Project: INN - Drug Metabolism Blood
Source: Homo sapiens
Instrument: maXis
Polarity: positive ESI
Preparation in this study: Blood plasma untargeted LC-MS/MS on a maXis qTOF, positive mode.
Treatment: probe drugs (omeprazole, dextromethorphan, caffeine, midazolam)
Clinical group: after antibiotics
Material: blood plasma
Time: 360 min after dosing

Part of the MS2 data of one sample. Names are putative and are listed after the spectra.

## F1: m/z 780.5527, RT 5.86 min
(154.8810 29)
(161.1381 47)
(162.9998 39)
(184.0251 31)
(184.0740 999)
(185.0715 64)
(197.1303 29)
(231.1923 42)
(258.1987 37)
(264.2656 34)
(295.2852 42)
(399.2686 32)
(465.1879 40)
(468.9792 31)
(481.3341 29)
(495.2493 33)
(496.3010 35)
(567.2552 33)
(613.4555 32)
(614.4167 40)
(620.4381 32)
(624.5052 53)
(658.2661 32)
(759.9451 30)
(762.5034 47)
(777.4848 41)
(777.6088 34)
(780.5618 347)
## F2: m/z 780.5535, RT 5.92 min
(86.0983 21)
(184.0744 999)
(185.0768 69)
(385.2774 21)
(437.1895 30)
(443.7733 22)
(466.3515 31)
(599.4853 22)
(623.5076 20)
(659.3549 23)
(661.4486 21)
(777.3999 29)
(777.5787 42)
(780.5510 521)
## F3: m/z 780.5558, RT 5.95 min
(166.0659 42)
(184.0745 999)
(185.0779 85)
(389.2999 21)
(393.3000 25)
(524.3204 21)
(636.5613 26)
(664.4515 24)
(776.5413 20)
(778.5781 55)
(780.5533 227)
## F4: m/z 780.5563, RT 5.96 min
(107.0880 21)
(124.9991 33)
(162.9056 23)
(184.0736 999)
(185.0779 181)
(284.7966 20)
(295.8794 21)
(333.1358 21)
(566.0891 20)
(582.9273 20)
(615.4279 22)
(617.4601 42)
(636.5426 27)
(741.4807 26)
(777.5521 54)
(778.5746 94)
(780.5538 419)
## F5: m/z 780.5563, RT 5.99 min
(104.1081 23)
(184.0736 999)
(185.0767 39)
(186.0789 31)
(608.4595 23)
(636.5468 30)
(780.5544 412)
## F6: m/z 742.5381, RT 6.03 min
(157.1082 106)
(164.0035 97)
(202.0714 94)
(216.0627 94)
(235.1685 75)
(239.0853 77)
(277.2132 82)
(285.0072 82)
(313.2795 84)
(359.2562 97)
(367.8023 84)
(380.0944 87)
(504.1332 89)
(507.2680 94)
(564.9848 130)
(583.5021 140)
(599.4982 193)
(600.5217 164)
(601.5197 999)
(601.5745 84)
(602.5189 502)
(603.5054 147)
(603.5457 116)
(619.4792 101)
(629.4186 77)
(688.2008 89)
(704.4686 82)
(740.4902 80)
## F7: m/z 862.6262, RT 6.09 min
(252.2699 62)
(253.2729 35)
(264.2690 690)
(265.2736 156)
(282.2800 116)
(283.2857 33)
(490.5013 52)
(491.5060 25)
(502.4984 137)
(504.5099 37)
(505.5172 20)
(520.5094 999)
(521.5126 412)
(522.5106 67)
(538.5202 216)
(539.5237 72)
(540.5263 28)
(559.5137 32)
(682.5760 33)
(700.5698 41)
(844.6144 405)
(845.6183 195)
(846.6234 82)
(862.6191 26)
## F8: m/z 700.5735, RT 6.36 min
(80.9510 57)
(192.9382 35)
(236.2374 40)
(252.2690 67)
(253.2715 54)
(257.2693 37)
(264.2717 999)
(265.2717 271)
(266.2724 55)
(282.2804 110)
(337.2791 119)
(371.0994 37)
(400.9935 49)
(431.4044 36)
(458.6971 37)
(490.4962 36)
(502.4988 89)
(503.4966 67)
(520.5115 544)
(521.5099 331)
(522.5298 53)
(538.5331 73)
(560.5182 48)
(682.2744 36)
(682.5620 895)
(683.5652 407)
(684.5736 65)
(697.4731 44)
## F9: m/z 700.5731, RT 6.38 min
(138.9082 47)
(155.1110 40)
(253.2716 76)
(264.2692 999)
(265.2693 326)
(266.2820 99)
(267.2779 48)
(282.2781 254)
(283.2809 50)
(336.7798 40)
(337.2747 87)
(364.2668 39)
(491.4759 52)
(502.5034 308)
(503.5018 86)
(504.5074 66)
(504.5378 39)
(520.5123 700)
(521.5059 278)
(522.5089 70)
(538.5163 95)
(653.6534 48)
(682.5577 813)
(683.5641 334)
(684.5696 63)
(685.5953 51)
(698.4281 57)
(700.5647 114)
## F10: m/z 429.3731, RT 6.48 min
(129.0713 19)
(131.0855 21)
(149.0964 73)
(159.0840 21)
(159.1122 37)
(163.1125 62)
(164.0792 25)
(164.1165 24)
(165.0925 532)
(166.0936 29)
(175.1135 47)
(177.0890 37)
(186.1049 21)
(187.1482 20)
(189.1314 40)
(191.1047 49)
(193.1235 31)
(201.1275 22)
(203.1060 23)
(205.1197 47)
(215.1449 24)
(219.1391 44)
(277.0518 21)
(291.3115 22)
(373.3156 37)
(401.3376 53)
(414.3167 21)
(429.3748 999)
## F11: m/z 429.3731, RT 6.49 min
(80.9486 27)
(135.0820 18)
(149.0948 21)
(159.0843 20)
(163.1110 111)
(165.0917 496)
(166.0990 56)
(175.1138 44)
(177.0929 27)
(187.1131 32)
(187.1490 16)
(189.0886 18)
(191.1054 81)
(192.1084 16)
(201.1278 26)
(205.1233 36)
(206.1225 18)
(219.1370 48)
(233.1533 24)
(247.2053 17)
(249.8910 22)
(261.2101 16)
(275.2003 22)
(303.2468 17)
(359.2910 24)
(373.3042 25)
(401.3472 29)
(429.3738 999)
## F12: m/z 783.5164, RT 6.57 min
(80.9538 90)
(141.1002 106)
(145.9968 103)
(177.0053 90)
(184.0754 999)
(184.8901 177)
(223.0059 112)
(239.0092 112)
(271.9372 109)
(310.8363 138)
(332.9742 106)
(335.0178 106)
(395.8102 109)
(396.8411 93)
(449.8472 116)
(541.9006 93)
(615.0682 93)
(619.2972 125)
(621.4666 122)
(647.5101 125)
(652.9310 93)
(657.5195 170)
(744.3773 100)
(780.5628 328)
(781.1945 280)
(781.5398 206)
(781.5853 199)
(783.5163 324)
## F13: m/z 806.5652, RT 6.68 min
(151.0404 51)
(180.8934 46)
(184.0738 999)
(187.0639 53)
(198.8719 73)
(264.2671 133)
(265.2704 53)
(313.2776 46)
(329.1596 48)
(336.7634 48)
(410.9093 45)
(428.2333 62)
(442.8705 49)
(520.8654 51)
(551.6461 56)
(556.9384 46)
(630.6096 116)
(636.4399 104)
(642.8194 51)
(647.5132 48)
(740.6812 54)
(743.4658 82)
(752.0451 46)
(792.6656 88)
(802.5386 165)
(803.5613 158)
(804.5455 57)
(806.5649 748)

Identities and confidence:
F1 (780.5527): Fragments are those of a phosphatidylcholine. Mass fits PC 36:5, C44H78NO8P, as [M+H]+.
Fragment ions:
- 184.0740: C5H15NO4P+
- 780.5618: C44H79NO8P+ (precursor)
F2 (780.5535): phosphatidylcholine; PC 36:5; C44H78NO8P; [M+H]+.
Fragment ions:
- 184.0744: C5H15NO4P+
- 780.5510: C44H79NO8P+ (precursor)
F3 (780.5558): PC 36:5, C44H78NO8P, [M+H]+; phosphatidylcholine by its class-specific fragments. Sum composition; the individual chains are not resolved.
Fragment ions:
- 166.0659: C12H8N+
- 184.0745: C5H15NO4P+
- 780.5533: C44H79NO8P+ (precursor)
F4 (780.5563): Lipid: PC 36:5 (C44H78NO8P, [M+H]+). Only the total of carbons and double bonds is known.
Fragment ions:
- 184.0736: C5H15NO4P+
- 780.5538: C44H79NO8P+ (precursor)
F5 (780.5563): phosphatidylcholine; PC 36:5; C44H78NO8P; [M+H]+. Only the total of carbons and double bonds is known.
Fragment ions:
- 184.0736: C5H15NO4P+
- 780.5544: C44H79NO8P+ (precursor)
F6 (742.5381): Fragments are those of a phosphatidylethanolamine. Mass fits PE 36:3, C41H76NO8P, as [M+H]+.
Fragment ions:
- 202.0714: C8H12NO5+
- 239.0853: C12H16O3P+
- 601.5197: C39H69O4+ (loss of C2H8NO4P)
- 602.5189: C38H68NO4+ (loss of C3H9O4P)
- 629.4186: C34H62O8P+ (loss of C7H15N)
F7 (862.6262): C46H87NO13, seen as [M+H]+: Hex2Cer 18:1;O2/16:0. Double-bond positions are not determined.
Fragment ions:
- 252.2699: C17H34N+
- 264.2690: C18H34N+
- 282.2800: C18H36NO+
- 490.5013: C33H64NO+
- 520.5094: C34H66NO2+
- 538.5202: C34H68NO3+
F8 (700.5735): HexCer 18:1;O2/16:0, C40H77NO8, [M+H]+; hexosylceramide by its class-specific fragments.
Fragment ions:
- 236.2374: C16H30N+
- 252.2690: C17H34N+
- 282.2804: C18H36NO+
- 337.2791: C24H35N+•
- 502.4988: C34H64NO+ (loss of C6H14O7)
- 520.5115: C34H66NO2+ (loss of C6H12O6)
- 521.5099: C38H65+ (loss of C2H13NO8)
- 682.5620: C40H76NO7+ (loss of H2O)
F9 (700.5731): Level 3: HexCer 18:1;O2/16:0 | C40H77NO8 | [M+H]+. Double-bond positions are not determined.
Fragment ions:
- 264.2692: C18H34N+
- 337.2747: C21H37O3+
- 520.5123: C34H66NO2+ (loss of C6H12O6)
F10 (429.3731): Composition C29H49O2+; not identified further.
Fragment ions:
- 149.0964: C10H13O+
- 163.1125: C11H15O+
- 165.0925: C10H13O2+
- 175.1135: C12H15O+
- 193.1235: C12H17O2+
- 201.1275: C14H17O+
- 215.1449: C15H19O+
- 219.1391: C14H19O2+
- 429.3748: C29H49O2+ (precursor)
F11 (429.3731): Composition C29H49O2+; not identified further.
Fragment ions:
- 165.0917: C10H13O2+
- 166.0990: C10H14O2+•
- 177.0929: C11H13O2+
- 187.1131: C13H15O+
- 201.1278: C14H17O+
- 205.1233: C13H17O2+
- 429.3738: C29H49O2+ (precursor)
F12 (783.5164): No confident match or formula.
F13 (806.5652): PC 38:6, C46H80NO8P, [M+H]+; phosphatidylcholine by its class-specific fragments.
Fragment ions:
- 151.0404: C8H7O3+
- 184.0738: C5H15NO4P+
- 636.4399: C36H63NO6P+ (loss of C10H18O2)
- 806.5649: C46H81NO8P+ (precursor)
